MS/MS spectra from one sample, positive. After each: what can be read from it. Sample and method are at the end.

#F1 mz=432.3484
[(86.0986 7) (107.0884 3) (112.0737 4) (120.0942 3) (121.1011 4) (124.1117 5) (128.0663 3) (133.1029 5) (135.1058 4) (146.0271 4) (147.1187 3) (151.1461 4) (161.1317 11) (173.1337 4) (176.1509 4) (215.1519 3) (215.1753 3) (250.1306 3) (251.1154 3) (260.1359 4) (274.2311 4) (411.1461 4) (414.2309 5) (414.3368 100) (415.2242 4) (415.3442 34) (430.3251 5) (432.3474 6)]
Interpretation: The ion is C27H46NO3+. RT = 3.0 min.
Annotated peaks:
  432.3474 = precursor
  415.3442 = C27H45NO2+•
  414.3368 = C27H44NO2+ (loss of H2O)
  161.1317 = C12H17+
  124.1117 = C8H14N+

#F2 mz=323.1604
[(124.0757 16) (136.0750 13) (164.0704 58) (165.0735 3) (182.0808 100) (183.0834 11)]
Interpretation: Best ion formula, uncertain: C16H23N2O5+. RT = 2.5 min.
Annotated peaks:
  182.0808 = C9H12NO3+
  164.0704 = C9H10NO2+
  136.0750 = C8H10NO+
  124.0757 = C7H10NO+

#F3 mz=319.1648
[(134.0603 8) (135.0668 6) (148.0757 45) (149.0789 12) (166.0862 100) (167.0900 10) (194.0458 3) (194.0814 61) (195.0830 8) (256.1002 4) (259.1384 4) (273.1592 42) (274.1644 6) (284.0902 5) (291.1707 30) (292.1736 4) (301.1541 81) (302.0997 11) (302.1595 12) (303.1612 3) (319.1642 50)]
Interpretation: Likely formula C17H22N2O4 ([M+H]+, ion C17H23N2O4+). RT = 2.8 min.
Annotated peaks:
  319.1642 = precursor
  301.1541 = C17H21N2O3+ (loss of H2O)
  291.1707 = C16H23N2O3+ (loss of CO)
  273.1592 = C16H21N2O2+ (loss of CH2O2)
  194.0814 = C10H12NO3+
  166.0862 = C9H12NO2+
  148.0757 = C9H10NO+
  134.0603 = C8H8NO+

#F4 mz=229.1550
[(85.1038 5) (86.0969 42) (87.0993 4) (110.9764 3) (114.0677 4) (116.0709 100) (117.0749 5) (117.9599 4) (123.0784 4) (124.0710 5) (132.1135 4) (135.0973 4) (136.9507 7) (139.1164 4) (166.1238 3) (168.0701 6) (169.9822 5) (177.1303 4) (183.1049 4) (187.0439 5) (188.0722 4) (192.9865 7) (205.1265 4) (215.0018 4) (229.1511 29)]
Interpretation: Likely formula C11H20N2O3 ([M+H]+, ion C11H21N2O3+). Class: Carboxylic acids and derivatives. RT = 0.8 min.
Structure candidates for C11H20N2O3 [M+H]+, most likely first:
  H-Ile-Pro-OH, CCC(C)C(N)C(=O)N1CCCC1C(=O)O, p=20%
  Leucylproline, CC(C)CC(N)C(=O)N1CCCC1C(=O)O, p=8%
  none of these, p=72%
Annotated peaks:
  116.0709 = C5H10NO2+
  86.0969 = C5H12N+

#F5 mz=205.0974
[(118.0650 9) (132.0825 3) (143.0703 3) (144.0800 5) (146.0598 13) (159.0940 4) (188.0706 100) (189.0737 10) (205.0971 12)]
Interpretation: [M+H]+, C11H12N2O2, NC(Cc1c[nH]c2ccccc12)C(=O)O, Tryptophan [level 2] Alternative with the same formula: O=C(O)CNCc1c[nH]c2ccccc12. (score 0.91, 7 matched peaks). RT = 0.9 min.
Annotated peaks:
  205.0971 = precursor
  188.0706 = C11H10NO2+ (loss of NH3)
  146.0598 = C9H8NO+ (loss of C2H5NO)
  144.0800 = C10H10N+ (loss of CH3NO2)
  118.0650 = C8H8N+ (loss of C3H5NO2)

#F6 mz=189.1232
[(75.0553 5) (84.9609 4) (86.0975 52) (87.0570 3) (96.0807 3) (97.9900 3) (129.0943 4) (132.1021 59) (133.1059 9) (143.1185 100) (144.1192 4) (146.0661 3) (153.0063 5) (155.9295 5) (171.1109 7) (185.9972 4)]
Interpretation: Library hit: Gly-Leu; C8H16N2O3; [M+H]+; CC(C)CC(NC(=O)CN)C(=O)O. Could also be Gly-Ile (CCC(C)C(NC(=O)CN)C(=O)O). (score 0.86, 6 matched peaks). RT = 0.6 min.
Annotated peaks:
  143.1185 = C7H15N2O+ (loss of CH2O2)
  132.1021 = C6H14NO2+ (loss of C2H3NO)

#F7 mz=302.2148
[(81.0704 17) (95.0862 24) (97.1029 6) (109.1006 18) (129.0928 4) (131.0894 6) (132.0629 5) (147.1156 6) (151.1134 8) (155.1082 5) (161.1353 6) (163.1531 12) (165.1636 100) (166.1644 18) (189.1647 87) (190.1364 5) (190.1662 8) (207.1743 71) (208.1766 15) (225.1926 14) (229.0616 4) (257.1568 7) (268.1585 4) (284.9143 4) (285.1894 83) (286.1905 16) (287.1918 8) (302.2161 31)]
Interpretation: The ion is C16H32NO2S+. RT = 3.7 min.
Annotated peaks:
  302.2161 = precursor
  285.1894 = C16H29O2S+ (loss of NH3)
  257.1568 = C14H25O2S+ (loss of C2H7N)
  207.1743 = C14H23O+ (loss of C2H9NOS)
  189.1647 = C14H21+
  165.1636 = C12H21+
  161.1353 = C9H21S+
  131.0894 = C7H15S+
  109.1006 = C8H13+
  95.0862 = C7H11+
  81.0704 = C6H9+

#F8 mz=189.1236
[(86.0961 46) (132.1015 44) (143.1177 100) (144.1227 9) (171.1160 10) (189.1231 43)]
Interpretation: [M+H]+, C8H16N2O3, CC(C)CC(NC(=O)CN)C(=O)O, Gly-Leu [level 2] Ambiguous: Gly-Ile (CCC(C)C(NC(=O)CN)C(=O)O) fits too. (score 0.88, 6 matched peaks). RT = 0.6 min.
Annotated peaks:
  189.1231 = precursor
  143.1177 = C7H15N2O+ (loss of CH2O2)
  132.1015 = C6H14NO2+ (loss of C2H3NO)
  86.0961 = C5H12N+

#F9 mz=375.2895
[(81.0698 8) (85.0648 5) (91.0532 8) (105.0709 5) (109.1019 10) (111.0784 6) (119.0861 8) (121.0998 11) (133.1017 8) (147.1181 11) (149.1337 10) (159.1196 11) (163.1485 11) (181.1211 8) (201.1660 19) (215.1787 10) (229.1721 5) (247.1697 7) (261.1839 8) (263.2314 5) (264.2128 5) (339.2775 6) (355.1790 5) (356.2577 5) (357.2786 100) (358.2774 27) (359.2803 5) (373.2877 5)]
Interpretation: The ion is C24H39O3+. Class: Steroids and steroid derivatives. RT = 3.8 min.
Annotated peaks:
  357.2786 = C24H37O2+ (loss of H2O)
  261.1839 = C17H25O2+
  247.1697 = C16H23O2+
  215.1787 = C16H23+
  163.1485 = C12H19+
  133.1017 = C10H13+
  119.0861 = C9H11+
  109.1019 = C8H13+
  85.0648 = C5H9O+
  81.0698 = C6H9+

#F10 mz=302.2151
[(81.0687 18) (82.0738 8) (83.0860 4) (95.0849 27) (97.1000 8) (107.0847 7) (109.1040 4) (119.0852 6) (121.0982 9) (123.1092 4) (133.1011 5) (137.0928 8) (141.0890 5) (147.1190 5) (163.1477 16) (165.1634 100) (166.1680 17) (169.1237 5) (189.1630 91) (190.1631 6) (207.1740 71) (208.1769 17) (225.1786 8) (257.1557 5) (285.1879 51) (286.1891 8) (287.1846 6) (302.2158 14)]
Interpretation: The ion is C16H32NO2S+. RT = 3.7 min.
Annotated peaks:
  302.2158 = precursor
  285.1879 = C16H29O2S+ (loss of NH3)
  207.1740 = C14H23O+ (loss of C2H9NOS)
  190.1631 = C10H24NS+
  189.1630 = C14H21+
  165.1634 = C12H21+
  163.1477 = C12H19+
  133.1011 = C10H13+
  119.0852 = C9H11+
  107.0847 = C8H11+
  95.0849 = C7H11+
  83.0860 = C6H11+

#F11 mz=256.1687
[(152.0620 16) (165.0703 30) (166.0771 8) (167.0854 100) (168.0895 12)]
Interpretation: The ion is C17H22NO+. Class: Benzene and substituted derivatives. RT = 2.9 min.
Annotated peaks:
  167.0854 = C13H11+ (loss of C4H11NO)
  152.0620 = C12H8+•

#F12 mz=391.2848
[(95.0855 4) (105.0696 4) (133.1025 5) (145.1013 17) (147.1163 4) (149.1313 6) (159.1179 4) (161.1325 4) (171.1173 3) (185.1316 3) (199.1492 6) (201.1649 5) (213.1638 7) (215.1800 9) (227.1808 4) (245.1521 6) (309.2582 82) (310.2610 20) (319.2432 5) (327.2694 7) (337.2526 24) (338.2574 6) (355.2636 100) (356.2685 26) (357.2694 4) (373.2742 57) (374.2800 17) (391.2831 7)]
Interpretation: Level 2: 12-Ketolithocholic acid | C24H38O4 | [M+H]+ | CC(CCC(=O)O)C1CCC2C3CCC4CC(O)CCC4(C)C3CC(=O)C12C. Belongs to Lipids and lipid-like molecules > Steroids and steroid derivatives. RT = 3.9 min.
Annotated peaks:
  391.2831 = precursor
  373.2742 = C24H37O3+ (loss of H2O)
  355.2636 = C24H35O2+ (loss of 2 H2O)
  337.2526 = C24H33O+ (loss of 3 H2O)
  327.2694 = C23H35O+ (loss of CH2O2 + H2O)
  319.2432 = C24H31+ (loss of H8O4)
  309.2582 = C23H33+ (loss of CH6O4)
  215.1800 = C16H23+
  213.1638 = C16H21+
  185.1316 = C14H17+
  171.1173 = C13H15+
  161.1325 = C12H17+
  147.1163 = C11H15+
  145.1013 = C11H13+
  105.0696 = C8H9+
  95.0855 = C7H11+

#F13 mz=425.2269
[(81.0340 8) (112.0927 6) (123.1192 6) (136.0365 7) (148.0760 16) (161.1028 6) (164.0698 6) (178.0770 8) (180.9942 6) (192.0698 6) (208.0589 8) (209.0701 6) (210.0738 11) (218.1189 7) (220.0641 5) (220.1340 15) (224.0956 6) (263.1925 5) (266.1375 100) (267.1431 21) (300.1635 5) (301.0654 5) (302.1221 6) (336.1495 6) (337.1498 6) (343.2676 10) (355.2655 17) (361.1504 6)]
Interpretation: Unassigned. RT = 3.0 min

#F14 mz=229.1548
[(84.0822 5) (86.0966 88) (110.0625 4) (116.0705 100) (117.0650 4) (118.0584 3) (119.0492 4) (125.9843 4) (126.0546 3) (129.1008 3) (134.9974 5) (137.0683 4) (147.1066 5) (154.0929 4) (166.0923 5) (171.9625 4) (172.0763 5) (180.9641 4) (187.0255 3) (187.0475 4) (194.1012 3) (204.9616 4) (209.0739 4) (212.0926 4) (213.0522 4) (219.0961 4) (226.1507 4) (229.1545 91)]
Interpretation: Likely formula C11H20N2O3 ([M+H]+, ion C11H21N2O3+). Class: Carboxylic acids and derivatives. RT = 0.8 min.
Structure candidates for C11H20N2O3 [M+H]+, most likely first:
  Leucylproline, CC(C)CC(N)C(=O)N1CCCC1C(=O)O, p=15%
  H-Ile-Pro-OH, CCC(C)C(N)C(=O)N1CCCC1C(=O)O, p=12%
  none of these, p=73%
Annotated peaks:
  229.1545 = precursor
  116.0705 = C5H10NO2+
  86.0966 = C5H12N+

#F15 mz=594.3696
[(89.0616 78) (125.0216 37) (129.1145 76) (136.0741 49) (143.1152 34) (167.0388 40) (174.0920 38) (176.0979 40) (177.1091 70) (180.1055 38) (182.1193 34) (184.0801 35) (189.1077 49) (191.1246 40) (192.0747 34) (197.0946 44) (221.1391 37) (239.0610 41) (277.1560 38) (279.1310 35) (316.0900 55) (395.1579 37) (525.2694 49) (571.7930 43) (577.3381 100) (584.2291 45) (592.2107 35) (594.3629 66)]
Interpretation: Unknown. RT = 2.5 min

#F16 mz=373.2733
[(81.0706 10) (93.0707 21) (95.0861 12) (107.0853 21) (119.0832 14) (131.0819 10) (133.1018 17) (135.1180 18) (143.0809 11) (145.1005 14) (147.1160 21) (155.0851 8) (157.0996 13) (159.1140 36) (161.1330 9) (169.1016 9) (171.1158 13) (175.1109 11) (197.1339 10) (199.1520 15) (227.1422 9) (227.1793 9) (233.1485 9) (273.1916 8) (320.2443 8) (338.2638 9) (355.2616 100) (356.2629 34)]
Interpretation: The ion is C24H37O3+. Class: Steroids and steroid derivatives. RT = 3.1 min.
Annotated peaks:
  355.2616 = C24H35O2+ (loss of H2O)
  227.1793 = C17H23+
  227.1422 = C16H19O+
  175.1109 = C12H15O+
  169.1016 = C13H13+
  161.1330 = C12H17+
  155.0851 = C12H11+
  147.1160 = C11H15+
  145.1005 = C11H13+
  133.1018 = C10H13+
  107.0853 = C8H11+
  95.0861 = C7H11+
  93.0707 = C7H9+
  81.0706 = C6H9+

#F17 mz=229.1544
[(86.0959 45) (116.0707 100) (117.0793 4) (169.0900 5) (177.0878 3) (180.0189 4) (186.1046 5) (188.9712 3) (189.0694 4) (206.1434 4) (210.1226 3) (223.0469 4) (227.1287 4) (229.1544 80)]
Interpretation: Likely formula C11H20N2O3 ([M+H]+, ion C11H21N2O3+). Class: Carboxylic acids and derivatives. RT = 1.0 min.
Structure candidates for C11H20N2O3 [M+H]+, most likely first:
  H-Ile-Pro-OH, CCC(C)C(N)C(=O)N1CCCC1C(=O)O, p=14%
  Leucylproline, CC(C)CC(N)C(=O)N1CCCC1C(=O)O, p=9%
  none of these, p=77%
Annotated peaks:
  229.1544 = precursor
  116.0707 = C5H10NO2+
  86.0959 = C5H12N+

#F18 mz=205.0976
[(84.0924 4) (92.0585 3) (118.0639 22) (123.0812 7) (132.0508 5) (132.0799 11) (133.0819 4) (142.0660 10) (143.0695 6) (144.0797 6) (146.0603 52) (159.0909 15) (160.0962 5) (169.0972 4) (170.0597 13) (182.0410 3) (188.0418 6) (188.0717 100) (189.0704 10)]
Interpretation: Neutral formula C11H12N2O2 ([M+H]+); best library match Tryptophan, SMILES NC(Cc1c[nH]c2ccccc12)C(=O)O. The spectrum does not separate it from O=C(O)CNCc1c[nH]c2ccccc12. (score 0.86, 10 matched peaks). RT = 0.9 min.
Annotated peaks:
  170.0597 = C11H8NO+ (loss of H2O + NH3)
  159.0909 = C10H11N2+ (loss of CH2O2)
  146.0603 = C9H8NO+ (loss of C2H5NO)
  142.0660 = C10H8N+ (loss of CH5NO2)
  132.0799 = C9H10N+ (loss of C2H3NO2)

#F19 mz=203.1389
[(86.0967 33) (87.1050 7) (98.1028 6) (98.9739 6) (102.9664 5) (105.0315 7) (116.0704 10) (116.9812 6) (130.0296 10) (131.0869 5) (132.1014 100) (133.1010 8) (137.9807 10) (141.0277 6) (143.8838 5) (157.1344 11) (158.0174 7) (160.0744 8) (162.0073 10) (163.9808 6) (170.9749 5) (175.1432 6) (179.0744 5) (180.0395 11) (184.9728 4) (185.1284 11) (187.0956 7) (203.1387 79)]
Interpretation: Likely formula C9H18N2O3 ([M+H]+, ion C9H19N2O3+). Class: Carboxylic acids and derivatives. RT = 0.6 min.
Structure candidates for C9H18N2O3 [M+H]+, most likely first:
  Ala-Leu, CC(C)CC(NC(=O)C(C)N)C(=O)O, p=26%
  Ala-Ile, CCC(C)C(NC(=O)C(C)N)C(=O)O, p=20%
  none of these, p=54%
Annotated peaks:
  203.1387 = precursor
  185.1284 = C9H17N2O2+ (loss of H2O)
  175.1432 = C8H19N2O2+ (loss of CO)
  157.1344 = C8H17N2O+ (loss of CH2O2)
  132.1014 = C6H14NO2+ (loss of C3H5NO)
  116.0704 = C5H10NO2+ (loss of C4H9NO)
  86.0967 = C5H12N+

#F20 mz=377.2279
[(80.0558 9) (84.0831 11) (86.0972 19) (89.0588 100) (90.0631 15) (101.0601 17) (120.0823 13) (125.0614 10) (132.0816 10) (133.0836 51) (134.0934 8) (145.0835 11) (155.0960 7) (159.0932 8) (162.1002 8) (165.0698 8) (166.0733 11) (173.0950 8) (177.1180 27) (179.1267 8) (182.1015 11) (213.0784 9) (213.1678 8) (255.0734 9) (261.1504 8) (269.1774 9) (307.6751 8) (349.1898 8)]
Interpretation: Unassigned. RT = 2.6 min

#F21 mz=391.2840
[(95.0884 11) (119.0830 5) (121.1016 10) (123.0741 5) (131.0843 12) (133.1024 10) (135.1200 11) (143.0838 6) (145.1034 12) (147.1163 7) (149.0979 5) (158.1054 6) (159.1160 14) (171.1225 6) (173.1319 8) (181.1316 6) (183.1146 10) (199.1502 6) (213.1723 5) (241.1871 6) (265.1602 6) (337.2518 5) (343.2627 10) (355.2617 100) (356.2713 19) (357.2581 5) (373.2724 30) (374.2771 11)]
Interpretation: The ion is C24H39O4+. Class: Steroids and steroid derivatives. RT = 3.0 min.
Annotated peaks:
  373.2724 = C24H37O3+ (loss of H2O)
  356.2713 = C24H36O2+•
  355.2617 = C24H35O2+ (loss of 2 H2O)
  343.2627 = C23H35O2+ (loss of CH4O2)
  337.2518 = C24H33O+ (loss of 3 H2O)
  173.1319 = C13H17+
  159.1160 = C12H15+
  147.1163 = C11H15+
  121.1016 = C9H13+

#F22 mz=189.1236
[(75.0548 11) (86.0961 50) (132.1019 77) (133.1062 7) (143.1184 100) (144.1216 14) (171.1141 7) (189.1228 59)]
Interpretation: Likely formula C8H16N2O3 ([M+H]+, ion C8H17N2O3+). Class: Carboxylic acids and derivatives. RT = 0.6 min.
Structure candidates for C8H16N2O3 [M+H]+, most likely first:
  Gly-Ile, CCC(C)C(NC(=O)CN)C(=O)O, p=17%
  none of these, p=83%
Annotated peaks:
  189.1228 = precursor
  143.1184 = C7H15N2O+ (loss of CH2O2)
  132.1019 = C6H14NO2+ (loss of C2H3NO)
  86.0961 = C5H12N+
  75.0548 = C2H7N2O+

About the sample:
Organism or sample type: Homo sapiens
Instrument: maXis
Study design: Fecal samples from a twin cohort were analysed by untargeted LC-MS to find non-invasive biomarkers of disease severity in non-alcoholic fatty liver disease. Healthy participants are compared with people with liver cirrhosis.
Sample metadata: material: feces; method: reverse phase C18, ESI positive, maXis II; clinical group: healthy; extract: methanol-water (1:1)
Dataset: twin study
Tags: fecal, NAFLD, twins
